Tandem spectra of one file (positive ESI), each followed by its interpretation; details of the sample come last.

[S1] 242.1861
242.1861/722 = C12H24N3O2+ precursor
226.1632/128
225.1596/1000 = C12H21N2O2+ (loss of NH3)
198.1685/19
197.1651/189 = C11H21N2O+ (loss of CH3NO)
197.1285/11
180.1384/17
169.0972/51 = C8H13N2O2+ (loss of C4H11N)
152.1435/25
141.1024/173 = C7H13N2O+
129.1023/56 = C6H13N2O+
113.1074/52 = C6H13N2+
113.0345/47 = C4H5N2O2+
112.0757/40 = C6H10NO+
86.0965/95 = C5H12N+
85.0397/46 = C3H5N2O+
84.0808/143 = C5H10N+
Which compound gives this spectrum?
C12H24N3O2+; most likely C12H23N3O2 as [M+H]+. No structure assigned. Retention 0.6 min.
Candidates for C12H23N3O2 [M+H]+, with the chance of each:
0.40 3-(4-aminobutyl)-6-(2-methylpropyl)piperazine-2,5-dione, CC(C)CC1NC(=O)C(CCCCN)NC1=O
0.10 3-(4-aminobutyl)-6-[(2S)-butan-2-yl]piperazine-2,5-dione, CCC(C)C1NC(=O)C(CCCCN)NC1=O (in silico)
0.50 other

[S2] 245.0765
229.0318/463
227.0661/187 = C9H11N2O5+ (loss of H2O)
209.0557/1000 = C9H9N2O4+ (loss of 2 H2O)
198.9896/186
191.0453/750 = C9H7N2O3+ (loss of 3 H2O)
179.0449/316 = C8H7N2O3+ (loss of CH6O3)
167.0450/314 = C7H7N2O3+ (loss of C2H6O3)
163.0501/150 = C8H7N2O2+ (loss of CH6O4)
155.0451/478 = C6H7N2O3+ (loss of C3H6O3)
147.1127/197
147.0764/199 = C5H11N2O3+ (loss of C4H2O3)
139.0502/171 = C6H7N2O2+
132.0657/191 = C5H10NO3+
129.1023/194 = C6H13N2O+
125.0347/910 = C5H5N2O2+
115.0502/166 = C4H7N2O2+
113.0347/225 = C4H5N2O2+
112.0505/961
84.0808/384 = C5H10N+
84.0445/326 = C4H6NO+
72.0810/244 = C4H10N+
70.0654/193 = C4H8N+
What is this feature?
The ion is C9H13N2O6+. Retention 0.3 min.

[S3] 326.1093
263.0303/23
230.8676/26
195.1133/117 = C10H15N2O2+
195.0709/79
195.0632/32
194.1038/192 = C8H12N5O+
194.0675/1000 = C7H8N5O2+
167.0563/31
166.0722/270 = C6H8N5O+
164.0565/101 = C6H6N5O+
155.0479/23
139.1350/24
136.8365/20
115.1307/23
93.9737/22
53.0268/22
52.9712/18
What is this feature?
C12H16N5O6+; most likely C12H15N5O6 as [M+H]+. No structure assigned. Likely class: Purine nucleosides. Retention 0.6 min.

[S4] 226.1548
226.1548/691 = C11H20N3O2+ precursor
211.1440/97
210.1320/127
209.1285/1000 = C11H17N2O2+ (loss of NH3)
183.1493/18
181.1335/45 = C10H17N2O+ (loss of CH3NO)
154.0736/11
153.0658/12
129.1022/20
127.0869/21
125.0710/156 = C6H9N2O+
112.0758/15
112.0505/16
90.9765/11
84.0808/97 = C5H10N+
70.0653/64 = C4H8N+
What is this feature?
C11H20N3O2+; most likely C11H19N3O2 as [M+H]+. No structure assigned. Likely class: Carboxylic acids and derivatives. Retention 0.4 min.
Candidates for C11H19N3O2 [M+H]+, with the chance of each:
0.40 NCCCCC1NC(=O)C2CCCN2C1=O
0.60 other

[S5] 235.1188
235.1188/1000 = C11H15N4O2+ precursor
218.1384/6
218.0927/6
217.1083/21 = C11H13N4O+ (loss of H2O)
207.1241/40 = C10H15N4O+ (loss of CO)
192.9809/9
190.0974/9 = C10H12N3O+ (loss of CH3NO)
188.9684/5
166.0611/48 = C7H8N3O2+ (loss of C4H7N)
163.1056/6
162.1025/53 = C9H12N3+ (loss of C2H3NO2)
138.0663/14 = C6H8N3O+ (loss of C5H7NO)
111.0746/14
110.0713/211 = C5H8N3+
99.9869/25
83.0603/6
82.0526/18
70.0654/96 = C4H8N+
58.9609/13
What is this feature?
Putatively Cyclo(his-pro) (C11H14N4O2, [M+H]+): O=C1NC(Cc2cnc[nH]2)C(=O)N2CCCC12. Retention 0.3 min.

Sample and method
Species: Mus sp.
Acquired on: Q Exactive
Preparation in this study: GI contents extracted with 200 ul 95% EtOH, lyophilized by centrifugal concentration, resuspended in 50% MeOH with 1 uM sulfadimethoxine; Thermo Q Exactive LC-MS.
Material: large intestine lumen contents
Project: Mice GI lumen contents
